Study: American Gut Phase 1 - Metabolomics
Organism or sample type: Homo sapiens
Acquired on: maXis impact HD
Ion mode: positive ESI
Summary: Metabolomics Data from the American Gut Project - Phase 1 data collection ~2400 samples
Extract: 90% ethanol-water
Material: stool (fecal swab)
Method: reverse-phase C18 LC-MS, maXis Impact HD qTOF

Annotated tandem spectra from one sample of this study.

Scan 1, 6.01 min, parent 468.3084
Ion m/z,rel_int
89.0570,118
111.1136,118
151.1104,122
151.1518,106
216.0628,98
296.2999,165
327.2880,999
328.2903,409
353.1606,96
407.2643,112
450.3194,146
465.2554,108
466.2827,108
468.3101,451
Fragment formulas: 327.2880 C20H39O3+, 216.0628 C5H15NO6P+, 151.1104 C10H15O+. Level 3: LPE 17:0 | C22H46NO7P | [M+H]+.

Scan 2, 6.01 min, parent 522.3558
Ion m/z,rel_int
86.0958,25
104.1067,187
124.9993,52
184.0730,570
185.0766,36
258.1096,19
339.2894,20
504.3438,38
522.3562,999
Main product ions: 184.0730 C5H15NO4P+, 124.9993 C2H6O4P+, 104.1067 C5H14NO+. Fragments are those of a lysophosphatidylcholine. Mass fits LPC 18:1, C26H52NO7P, as [M+H]+.

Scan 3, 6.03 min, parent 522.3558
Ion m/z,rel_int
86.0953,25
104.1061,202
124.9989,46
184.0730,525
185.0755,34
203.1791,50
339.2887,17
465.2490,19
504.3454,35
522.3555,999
Assigned ions: 203.1791 C15H23+, 184.0730 C5H15NO4P+, 104.1061 C5H14NO+. Lipid: LPC 18:1 (C26H52NO7P, [M+H]+). Double-bond position and branching are not determined.

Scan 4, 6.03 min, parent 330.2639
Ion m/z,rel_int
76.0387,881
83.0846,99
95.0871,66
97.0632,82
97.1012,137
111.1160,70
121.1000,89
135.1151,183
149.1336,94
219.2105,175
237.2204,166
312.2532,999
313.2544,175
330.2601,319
Losses: H2O (water) to 312.2532. Level 2: 3-hydroxyhexadecanoyl glycine | C18H35NO4 | [M+H]+ | CCCCCCCCCCCCCC(O)CC(=O)NCC(=O)O Chain isomers are possible. Belongs to Organic acids and derivatives > Carboxylic acids and derivatives.

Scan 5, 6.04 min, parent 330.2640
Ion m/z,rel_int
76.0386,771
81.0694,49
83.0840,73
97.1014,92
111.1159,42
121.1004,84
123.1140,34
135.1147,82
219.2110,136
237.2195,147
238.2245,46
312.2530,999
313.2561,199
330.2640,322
Losses: H2O (water) to 312.2530. 3-hydroxyhexadecanoyl glycine, C18H35NO4, [M+H]+, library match (level 2). SMILES CCCCCCCCCCCCCC(O)CC(=O)NCC(=O)O Branching and double-bond position are not determined by this spectrum. Belongs to Organic acids and derivatives / Carboxylic acids and derivatives.

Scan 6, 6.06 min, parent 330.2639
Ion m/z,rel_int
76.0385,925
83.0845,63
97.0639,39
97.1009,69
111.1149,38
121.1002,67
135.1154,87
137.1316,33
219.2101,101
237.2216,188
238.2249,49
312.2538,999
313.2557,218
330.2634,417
Assigned ions: 219.2101 C16H27+, 135.1154 C10H15+, 76.0385 C2H6NO2+. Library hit: 3-hydroxyhexadecanoyl glycine; C18H35NO4; [M+H]+; CCCCCCCCCCCCCC(O)CC(=O)NCC(=O)O. The spectrum does not place double bonds or branches. Belongs to Organic acids and derivatives / Carboxylic acids and derivatives.

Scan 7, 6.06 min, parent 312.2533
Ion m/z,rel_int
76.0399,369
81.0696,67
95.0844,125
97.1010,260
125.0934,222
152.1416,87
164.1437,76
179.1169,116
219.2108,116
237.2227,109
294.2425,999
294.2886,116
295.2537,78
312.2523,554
Fragments: 294.2425 C18H32NO2+, 219.2108 C16H27+, 164.1437 C11H18N+, 97.1010 C7H13+, 95.0844 C7H11+, 76.0399 C2H6NO2+. The ion is C18H34NO3+.

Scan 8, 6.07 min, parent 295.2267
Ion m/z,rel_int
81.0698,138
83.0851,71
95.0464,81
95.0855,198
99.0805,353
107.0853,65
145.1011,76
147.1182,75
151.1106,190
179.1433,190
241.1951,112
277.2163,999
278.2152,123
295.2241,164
Fragment formulas: 277.2163 C18H29O2+, 179.1433 C12H19O+, 151.1106 C10H15O+, 99.0805 C6H11O+, 95.0855 C7H11+, 81.0698 C6H9+. The ion is C18H31O3+.

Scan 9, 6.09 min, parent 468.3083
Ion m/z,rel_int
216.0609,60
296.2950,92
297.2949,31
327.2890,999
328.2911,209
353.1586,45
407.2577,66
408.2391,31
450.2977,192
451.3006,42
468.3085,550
Fragment formulas: 450.2977 C22H45NO6P+, 327.2890 C20H39O3+. LPE 17:0, C22H46NO7P, [M+H]+; lysophosphatidylethanolamine by its class-specific fragments.

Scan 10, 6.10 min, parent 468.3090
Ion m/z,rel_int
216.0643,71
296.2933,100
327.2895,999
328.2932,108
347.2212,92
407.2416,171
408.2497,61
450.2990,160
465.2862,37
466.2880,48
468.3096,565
Assigned ions: 408.2497 C19H39NO6P+, 327.2895 C20H39O3+, 296.2933 C19H38NO+. Lipid: LPE 17:0 (C22H46NO7P, [M+H]+).

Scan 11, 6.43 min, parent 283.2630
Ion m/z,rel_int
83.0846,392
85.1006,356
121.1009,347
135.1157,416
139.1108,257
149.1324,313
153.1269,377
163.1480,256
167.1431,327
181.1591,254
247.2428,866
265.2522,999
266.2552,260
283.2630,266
The ion is C18H35O2+.

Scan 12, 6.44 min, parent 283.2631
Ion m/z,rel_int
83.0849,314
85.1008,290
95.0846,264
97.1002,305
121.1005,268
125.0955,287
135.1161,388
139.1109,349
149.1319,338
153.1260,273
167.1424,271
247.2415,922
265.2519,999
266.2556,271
Assigned ions: 265.2519 C18H33O+, 247.2415 C18H31+, 139.1109 C9H15O+, 135.1161 C10H15+. The ion is C18H35O2+.

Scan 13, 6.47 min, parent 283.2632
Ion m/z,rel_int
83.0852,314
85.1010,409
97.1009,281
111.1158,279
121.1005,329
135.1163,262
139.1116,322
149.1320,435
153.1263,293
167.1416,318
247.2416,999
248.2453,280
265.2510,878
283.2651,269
Assigned ions: 265.2510 C18H33O+, 247.2416 C18H31+. The ion is C18H35O2+.

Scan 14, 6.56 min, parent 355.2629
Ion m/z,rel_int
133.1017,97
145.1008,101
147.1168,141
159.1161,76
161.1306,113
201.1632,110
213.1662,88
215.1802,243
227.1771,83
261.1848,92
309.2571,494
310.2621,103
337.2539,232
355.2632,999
Assigned ions: 309.2571 C23H33+, 147.1168 C11H15+. The ion is C24H35O2+. Class: Steroids and steroid derivatives.

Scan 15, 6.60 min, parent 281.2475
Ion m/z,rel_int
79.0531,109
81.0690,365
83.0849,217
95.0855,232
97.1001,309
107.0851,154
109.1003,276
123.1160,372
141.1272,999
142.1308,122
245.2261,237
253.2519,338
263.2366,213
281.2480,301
Peaks explained: 253.2519 C17H33O+, 141.1272 C9H17O+, 123.1160 C9H15+, 109.1003 C8H13+, 97.1001 C7H13+, 81.0690 C6H9+. The ion is C18H33O2+.

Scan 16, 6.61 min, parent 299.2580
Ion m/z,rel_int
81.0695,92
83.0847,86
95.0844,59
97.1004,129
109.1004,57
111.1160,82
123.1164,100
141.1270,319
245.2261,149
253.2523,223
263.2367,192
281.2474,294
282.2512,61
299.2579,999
Fragments: 281.2474 C18H33O2+, 141.1270 C9H17O+. The ion is C18H35O3+. Class: Fatty Acyls.

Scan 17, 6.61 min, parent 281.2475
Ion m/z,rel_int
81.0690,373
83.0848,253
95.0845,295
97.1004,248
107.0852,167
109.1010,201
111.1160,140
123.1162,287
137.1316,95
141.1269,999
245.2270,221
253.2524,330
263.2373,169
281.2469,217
Main product ions: 253.2524 C17H33O+, 141.1269 C9H17O+, 81.0690 C6H9+. The ion is C18H33O2+. Possibly an in-source product of 16.

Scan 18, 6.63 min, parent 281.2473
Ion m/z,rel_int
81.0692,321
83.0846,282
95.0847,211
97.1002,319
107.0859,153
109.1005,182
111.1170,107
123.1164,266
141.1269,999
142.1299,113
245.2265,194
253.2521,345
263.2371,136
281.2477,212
Fragments: 253.2521 C17H33O+, 141.1269 C9H17O+, 123.1164 C9H15+, 97.1002 C7H13+, 83.0846 C6H11+, 81.0692 C6H9+. The ion is C18H33O2+.

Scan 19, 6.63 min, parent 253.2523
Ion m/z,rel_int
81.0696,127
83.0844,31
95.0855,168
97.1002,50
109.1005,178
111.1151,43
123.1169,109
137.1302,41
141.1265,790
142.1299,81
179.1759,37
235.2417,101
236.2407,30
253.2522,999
Peaks explained: 235.2417 C17H31+, 141.1265 C9H17O+, 123.1169 C9H15+, 109.1005 C8H13+, 95.0855 C7H11+, 81.0696 C6H9+. The ion is C17H33O+. May be an in-source fragment of 15.

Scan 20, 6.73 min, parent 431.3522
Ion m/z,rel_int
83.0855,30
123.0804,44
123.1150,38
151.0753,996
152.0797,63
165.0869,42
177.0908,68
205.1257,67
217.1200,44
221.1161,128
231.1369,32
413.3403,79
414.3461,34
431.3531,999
No confident match or formula.

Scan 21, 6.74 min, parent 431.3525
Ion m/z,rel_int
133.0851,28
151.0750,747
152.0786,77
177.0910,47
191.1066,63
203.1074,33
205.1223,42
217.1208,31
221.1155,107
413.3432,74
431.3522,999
The ion is C28H47O3+. Class: Prenol lipids.

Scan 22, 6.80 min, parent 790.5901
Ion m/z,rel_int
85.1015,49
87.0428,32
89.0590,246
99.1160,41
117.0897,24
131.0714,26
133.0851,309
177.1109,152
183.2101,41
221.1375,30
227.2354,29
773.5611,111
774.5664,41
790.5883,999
Main product ions: 773.5611 C39H81O14+, 177.1109 C8H17O4+, 133.0851 C6H13O3+, 99.1160 C7H15+, 89.0590 C4H9O2+, 85.1015 C6H13+. Likely formula C39H80O14 ([M+NH4]+, ion C39H84NO14+). Class: Organooxygen compounds.
Chance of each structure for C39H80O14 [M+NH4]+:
CCCCCCCCCCCCCOCCOCCOCCOCCOCCOCCOCCOCCOCCOCCOCCOCCOCCO 37%
CC(C)CCCCCCCCCCOCCOCCOCCOCCOCCOCCOCCOCCOCCOCCOCCOCCOCCO 6%
something else 57%

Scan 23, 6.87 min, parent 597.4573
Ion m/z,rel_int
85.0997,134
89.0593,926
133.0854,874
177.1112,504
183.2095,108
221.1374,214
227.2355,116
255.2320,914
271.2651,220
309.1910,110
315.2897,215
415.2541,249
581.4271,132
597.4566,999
Main product ions: 415.2541 C18H39O10+, 315.2897 C19H39O3+, 255.2320 C16H31O2+, 177.1112 C8H17O4+, 133.0854 C6H13O3+, 89.0593 C4H9O2+. Likely formula C31H64O10 ([M+H]+, ion C31H65O10+). Class: Organooxygen compounds.
Chance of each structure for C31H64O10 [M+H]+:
CCCCCCCCCCCCCOCCOCCOCCOCCOCCOCCOCCOCCOCCO 32%
CC(C)CCCCCCCCCCOCCOCCOCCOCCOCCOCCOCCOCCOCCO 5%
CCCCCCCCCCC(C)COCCOCCOCCOCCOCCOCCOCCOCCOCCO 4%
something else 59%

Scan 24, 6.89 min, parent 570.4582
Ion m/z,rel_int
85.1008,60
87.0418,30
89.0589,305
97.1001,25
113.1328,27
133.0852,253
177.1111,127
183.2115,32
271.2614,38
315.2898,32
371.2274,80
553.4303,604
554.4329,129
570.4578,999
Main product ions: 553.4303 C29H61O9+, 89.0589 C4H9O2+. Likely formula C29H60O9 ([M+NH4]+, ion C29H64NO9+). Class: Organooxygen compounds.
Chance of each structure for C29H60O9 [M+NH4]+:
CCCCCCCCCCCCCOCCOCCOCCOCCOCCOCCOCCOCCO 33%
CC(C)CCCCCCCCCCOCCOCCOCCOCCOCCOCCOCCOCCO 7%
something else 60%

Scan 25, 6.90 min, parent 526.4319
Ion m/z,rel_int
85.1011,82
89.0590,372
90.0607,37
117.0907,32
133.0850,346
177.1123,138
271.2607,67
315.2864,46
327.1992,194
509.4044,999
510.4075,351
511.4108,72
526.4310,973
Peaks explained: 509.4044 C27H57O8+, 327.1992 C14H31O8+, 85.1011 C6H13+. Likely formula C27H56O8 ([M+NH4]+, ion C27H60NO8+). Class: Organooxygen compounds.
Chance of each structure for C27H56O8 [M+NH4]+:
CCCCCCCCCCCCCOCCOCCOCCOCCOCCOCCOCCO 23%
CC(C)CCCCCCCCCCOCCOCCOCCOCCOCCOCCOCCO 16%
something else 61%

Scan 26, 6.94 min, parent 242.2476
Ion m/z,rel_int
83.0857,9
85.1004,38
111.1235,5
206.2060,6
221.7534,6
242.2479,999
Main product ions: 85.1004 C6H13+, 83.0857 C6H11+. The ion is C15H32NO+.

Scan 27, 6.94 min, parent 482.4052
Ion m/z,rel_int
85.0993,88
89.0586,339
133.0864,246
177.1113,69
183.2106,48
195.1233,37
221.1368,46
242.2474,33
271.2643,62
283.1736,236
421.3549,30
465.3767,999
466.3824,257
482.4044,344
The ion is C25H56NO7+. This ion alone may not settle the call.

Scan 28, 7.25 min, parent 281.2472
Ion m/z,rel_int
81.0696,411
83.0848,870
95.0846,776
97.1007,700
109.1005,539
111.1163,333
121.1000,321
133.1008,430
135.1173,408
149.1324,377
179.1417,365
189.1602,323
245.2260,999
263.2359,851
Fragment formulas: 263.2359 C18H31O+, 245.2260 C18H29+, 95.0846 C7H11+, 83.0848 C6H11+. The ion is C18H33O2+. Class: Fatty Acyls.

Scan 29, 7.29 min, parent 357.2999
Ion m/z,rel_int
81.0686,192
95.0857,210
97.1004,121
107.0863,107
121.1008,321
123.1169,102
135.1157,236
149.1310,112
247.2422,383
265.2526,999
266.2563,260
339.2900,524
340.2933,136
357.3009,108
Assigned ions: 265.2526 C18H33O+, 247.2422 C18H31+. C21H40O4, seen as [M+H]+: MG 18:1. The chain is known only by its carbons and double bonds. Compound class: monoacylglycerol.

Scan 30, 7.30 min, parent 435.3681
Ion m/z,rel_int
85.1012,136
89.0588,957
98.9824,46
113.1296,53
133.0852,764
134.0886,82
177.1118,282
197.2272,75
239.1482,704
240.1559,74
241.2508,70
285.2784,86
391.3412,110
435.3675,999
Fragments: 239.1482 C10H23O6+, 85.1012 C6H13+. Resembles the [M+H]+ spectrum of Laureth-5 (CCCCCCCCCCCCOCCOCCOCCOCCOCCO, m/z 407.3367); the precursor differs by +C2H4. 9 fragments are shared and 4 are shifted. Ion C24H51O6+, neutral C24H50O6. Suggests C2H4 more (chain two carbons longer, or two methyls). The formula is firmer than the structure.
